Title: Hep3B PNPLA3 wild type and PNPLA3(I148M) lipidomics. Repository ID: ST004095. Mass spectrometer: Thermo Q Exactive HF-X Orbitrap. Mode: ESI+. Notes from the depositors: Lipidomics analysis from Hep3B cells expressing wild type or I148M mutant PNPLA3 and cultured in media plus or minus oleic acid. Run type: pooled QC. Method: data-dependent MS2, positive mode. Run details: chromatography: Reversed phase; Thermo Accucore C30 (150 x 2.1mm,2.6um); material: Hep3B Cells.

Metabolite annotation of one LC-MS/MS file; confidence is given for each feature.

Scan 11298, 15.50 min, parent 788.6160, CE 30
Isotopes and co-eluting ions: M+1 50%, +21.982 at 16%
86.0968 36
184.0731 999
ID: Lipid: PC 36:1 (C44H86NO8P, [M+H]+).

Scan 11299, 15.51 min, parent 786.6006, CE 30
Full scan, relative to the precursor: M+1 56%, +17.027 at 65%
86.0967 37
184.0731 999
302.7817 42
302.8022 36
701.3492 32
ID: PC 36:2, C44H84NO8P, [M+H]+; phosphatidylcholine by its class-specific fragments.

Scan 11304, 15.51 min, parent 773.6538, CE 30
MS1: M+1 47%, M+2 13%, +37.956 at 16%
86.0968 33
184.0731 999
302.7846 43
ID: Level 3: SM 39:1;O2 | C44H89N2O6P | [M+H]+. Only the total of carbons and double bonds is known.

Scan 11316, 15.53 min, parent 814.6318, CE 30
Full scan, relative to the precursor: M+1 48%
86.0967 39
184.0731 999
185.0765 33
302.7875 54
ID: [M+H]+ of PC 38:2, C46H88NO8P (rule-based lipid annotation). Sum composition; the individual chains are not resolved.

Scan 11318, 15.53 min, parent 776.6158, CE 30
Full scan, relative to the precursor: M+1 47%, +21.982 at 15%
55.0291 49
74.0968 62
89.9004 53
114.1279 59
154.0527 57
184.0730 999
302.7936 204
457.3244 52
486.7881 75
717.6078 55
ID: [M+H]+ of PC 35:0, C43H86NO8P (rule-based lipid annotation). Only the total of carbons and double bonds is known.

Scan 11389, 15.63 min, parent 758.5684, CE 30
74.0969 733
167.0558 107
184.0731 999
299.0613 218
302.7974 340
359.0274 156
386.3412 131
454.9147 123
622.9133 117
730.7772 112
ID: Lipid PC 34:2 (C42H80NO8P, [M+H]+); chains and positions are not fixed.

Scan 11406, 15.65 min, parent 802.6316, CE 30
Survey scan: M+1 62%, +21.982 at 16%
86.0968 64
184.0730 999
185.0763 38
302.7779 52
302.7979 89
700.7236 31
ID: [M+H]+ of PC 37:1, C45H88NO8P (rule-based lipid annotation). Sum composition; the individual chains are not resolved.

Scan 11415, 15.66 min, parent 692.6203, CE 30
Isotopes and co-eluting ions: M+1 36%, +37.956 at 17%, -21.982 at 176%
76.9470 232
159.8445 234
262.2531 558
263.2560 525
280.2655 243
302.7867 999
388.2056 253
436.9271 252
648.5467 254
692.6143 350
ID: Not annotated.

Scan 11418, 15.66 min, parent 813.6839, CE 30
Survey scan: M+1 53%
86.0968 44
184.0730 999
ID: Lipid SM 42:2;O2 (C47H93N2O6P, [M+H]+); chains and positions are not fixed.

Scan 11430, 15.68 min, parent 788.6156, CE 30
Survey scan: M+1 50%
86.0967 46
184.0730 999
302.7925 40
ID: Level 3: PC 36:1 | C44H86NO8P | [M+H]+.

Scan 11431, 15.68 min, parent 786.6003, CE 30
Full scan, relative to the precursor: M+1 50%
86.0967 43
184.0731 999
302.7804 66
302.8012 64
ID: PC 36:2, C44H84NO8P, [M+H]+; phosphatidylcholine by its class-specific fragments. Only the total of carbons and double bonds is known.

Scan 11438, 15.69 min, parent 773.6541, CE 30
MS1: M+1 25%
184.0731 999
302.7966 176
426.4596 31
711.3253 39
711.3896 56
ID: [M+H]+ of SM 39:1;O2, C44H89N2O6P (rule-based lipid annotation). Sum composition; the individual chains are not resolved.

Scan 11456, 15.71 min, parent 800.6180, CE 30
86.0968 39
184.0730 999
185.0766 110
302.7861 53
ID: C45H87NO8P+; most likely C45H86NO8P as [M+H]+. No structure assigned. Class: Glycerophospholipids.

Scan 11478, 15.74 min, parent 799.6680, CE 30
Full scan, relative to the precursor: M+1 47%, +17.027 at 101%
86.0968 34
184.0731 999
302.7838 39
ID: [M+H]+ of SM 41:2;O2, C46H91N2O6P (rule-based lipid annotation). Sum composition; the individual chains are not resolved.

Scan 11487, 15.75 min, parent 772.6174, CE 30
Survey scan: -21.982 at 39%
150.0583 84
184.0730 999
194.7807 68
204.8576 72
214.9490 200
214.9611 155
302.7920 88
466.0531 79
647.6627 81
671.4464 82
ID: ether phosphatidylcholine; PC O-36:2; C44H86NO7P; [M+H]+. Only the total of carbons and double bonds is known.

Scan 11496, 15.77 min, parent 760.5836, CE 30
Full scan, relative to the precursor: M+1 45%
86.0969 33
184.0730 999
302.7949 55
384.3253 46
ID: [M+H]+ of PC 34:1, C42H82NO8P (rule-based lipid annotation).

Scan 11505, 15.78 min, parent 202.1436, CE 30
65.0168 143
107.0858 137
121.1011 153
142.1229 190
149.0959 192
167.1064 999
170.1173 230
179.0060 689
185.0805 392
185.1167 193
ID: The ion is C10H20NO3+.

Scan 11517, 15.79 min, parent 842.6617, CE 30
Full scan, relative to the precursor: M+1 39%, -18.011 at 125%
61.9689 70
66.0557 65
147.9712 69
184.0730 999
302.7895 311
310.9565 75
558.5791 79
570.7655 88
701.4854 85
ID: [M+H]+ of PC 40:2, C48H92NO8P (rule-based lipid annotation). Only the total of carbons and double bonds is known.

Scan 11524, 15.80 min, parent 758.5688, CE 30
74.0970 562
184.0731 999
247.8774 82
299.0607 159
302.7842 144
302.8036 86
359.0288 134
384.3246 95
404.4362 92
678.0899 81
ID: Lipid PC 34:2 (C42H80NO8P, [M+H]+); chains and positions are not fixed.

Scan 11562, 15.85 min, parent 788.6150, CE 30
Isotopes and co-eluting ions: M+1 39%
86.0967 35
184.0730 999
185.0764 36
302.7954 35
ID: Lipid: PC 36:1 (C44H86NO8P, [M+H]+). Only the total of carbons and double bonds is known.

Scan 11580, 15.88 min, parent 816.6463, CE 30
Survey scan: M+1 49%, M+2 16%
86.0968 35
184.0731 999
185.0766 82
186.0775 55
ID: PC 38:1, C46H90NO8P, [M+H]+; phosphatidylcholine by its class-specific fragments.

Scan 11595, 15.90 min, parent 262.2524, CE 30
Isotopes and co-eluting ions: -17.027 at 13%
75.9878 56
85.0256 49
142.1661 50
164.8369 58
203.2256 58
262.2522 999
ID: No confident match or formula.

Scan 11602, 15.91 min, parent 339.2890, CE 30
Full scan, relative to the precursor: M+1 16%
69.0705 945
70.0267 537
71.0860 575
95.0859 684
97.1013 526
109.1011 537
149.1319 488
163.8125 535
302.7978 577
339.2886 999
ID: The ion is C21H39O3+.

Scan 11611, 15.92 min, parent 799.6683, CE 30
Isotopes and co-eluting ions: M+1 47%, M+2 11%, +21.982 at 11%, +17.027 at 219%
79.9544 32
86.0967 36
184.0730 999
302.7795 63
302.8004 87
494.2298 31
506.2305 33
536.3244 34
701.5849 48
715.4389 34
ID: [M+H]+ of SM 41:2;O2, C46H91N2O6P (rule-based lipid annotation). Sum composition; the individual chains are not resolved.

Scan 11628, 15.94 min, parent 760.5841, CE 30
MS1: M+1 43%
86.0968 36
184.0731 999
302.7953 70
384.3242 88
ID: Fragments are those of a phosphatidylcholine. Mass fits PC 34:1, C42H82NO8P, as [M+H]+.

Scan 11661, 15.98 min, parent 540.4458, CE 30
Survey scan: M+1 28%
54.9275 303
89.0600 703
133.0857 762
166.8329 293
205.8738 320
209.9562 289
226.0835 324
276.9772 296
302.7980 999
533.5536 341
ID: No annotation.

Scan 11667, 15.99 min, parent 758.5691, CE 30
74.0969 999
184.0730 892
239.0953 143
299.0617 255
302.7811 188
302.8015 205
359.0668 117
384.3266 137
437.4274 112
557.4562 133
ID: Lipid PC 34:2 (C42H80NO8P, [M+H]+); chains and positions are not fixed.

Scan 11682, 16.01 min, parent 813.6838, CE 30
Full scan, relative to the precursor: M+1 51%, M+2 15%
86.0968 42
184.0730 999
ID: C47H94N2O6P+; most likely C47H93N2O6P as [M+H]+. No structure assigned. Class: Sphingolipids.

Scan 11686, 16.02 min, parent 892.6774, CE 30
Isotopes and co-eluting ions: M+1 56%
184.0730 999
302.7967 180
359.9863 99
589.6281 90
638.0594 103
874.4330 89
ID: PC 44:5, C52H94NO8P, [M+H]+; phosphatidylcholine by its class-specific fragments.

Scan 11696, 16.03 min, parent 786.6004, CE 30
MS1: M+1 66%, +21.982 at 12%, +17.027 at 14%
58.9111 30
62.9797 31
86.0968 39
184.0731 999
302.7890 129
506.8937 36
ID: phosphatidylcholine; PC 36:2; C44H84NO8P; [M+H]+.

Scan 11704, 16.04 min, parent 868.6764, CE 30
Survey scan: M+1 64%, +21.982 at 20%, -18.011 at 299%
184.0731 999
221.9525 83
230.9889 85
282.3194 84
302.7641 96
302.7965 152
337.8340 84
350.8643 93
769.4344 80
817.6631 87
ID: [M+H]+ of PC 42:3, C50H94NO8P (rule-based lipid annotation). Sum composition; the individual chains are not resolved.

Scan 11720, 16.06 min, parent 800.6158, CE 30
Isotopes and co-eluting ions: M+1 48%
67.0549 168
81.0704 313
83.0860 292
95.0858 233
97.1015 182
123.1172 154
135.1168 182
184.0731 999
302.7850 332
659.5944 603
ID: The ion is C45H87NO8P+.

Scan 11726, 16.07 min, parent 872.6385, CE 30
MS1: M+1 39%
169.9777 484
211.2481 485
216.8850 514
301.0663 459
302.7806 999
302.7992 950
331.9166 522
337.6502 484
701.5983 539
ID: No annotation.

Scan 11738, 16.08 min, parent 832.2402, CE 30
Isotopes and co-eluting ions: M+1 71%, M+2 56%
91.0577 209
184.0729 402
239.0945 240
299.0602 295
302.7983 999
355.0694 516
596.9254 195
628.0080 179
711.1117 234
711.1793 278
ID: No confident match or formula.

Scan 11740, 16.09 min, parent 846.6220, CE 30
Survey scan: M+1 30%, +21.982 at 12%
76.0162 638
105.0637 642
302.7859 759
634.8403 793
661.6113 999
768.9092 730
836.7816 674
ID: PS 40:1, C46H88NO10P, [M+H]+; phosphatidylserine by its class-specific fragments.

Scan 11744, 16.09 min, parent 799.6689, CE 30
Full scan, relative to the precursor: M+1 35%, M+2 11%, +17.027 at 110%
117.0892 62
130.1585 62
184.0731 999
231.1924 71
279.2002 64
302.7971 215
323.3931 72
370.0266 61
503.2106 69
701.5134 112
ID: sphingomyelin; SM 41:2;O2; C46H91N2O6P; [M+H]+.

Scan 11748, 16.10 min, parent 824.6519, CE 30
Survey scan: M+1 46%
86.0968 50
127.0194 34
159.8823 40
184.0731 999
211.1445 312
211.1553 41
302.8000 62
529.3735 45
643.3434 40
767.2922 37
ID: Lipid: PC O-40:4 (C48H90NO7P, [M+H]+). Sum composition; the individual chains are not resolved.

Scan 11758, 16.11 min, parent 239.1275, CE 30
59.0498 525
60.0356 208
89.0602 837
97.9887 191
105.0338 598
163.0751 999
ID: C13H19O4+; most likely C13H18O4 as [M+H]+. No structure assigned.
Candidates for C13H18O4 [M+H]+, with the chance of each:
  2-[2-(2-methoxyethoxy)ethoxy]-1-phenylethanone, COCCOCCOCC(=O)c1ccccc1 (0.14)
  1-(2-hydroxypropoxy)propan-2-yl benzoate, CC(O)COCC(C)OC(=O)c1ccccc1 (0.09)
  none of these (0.77)
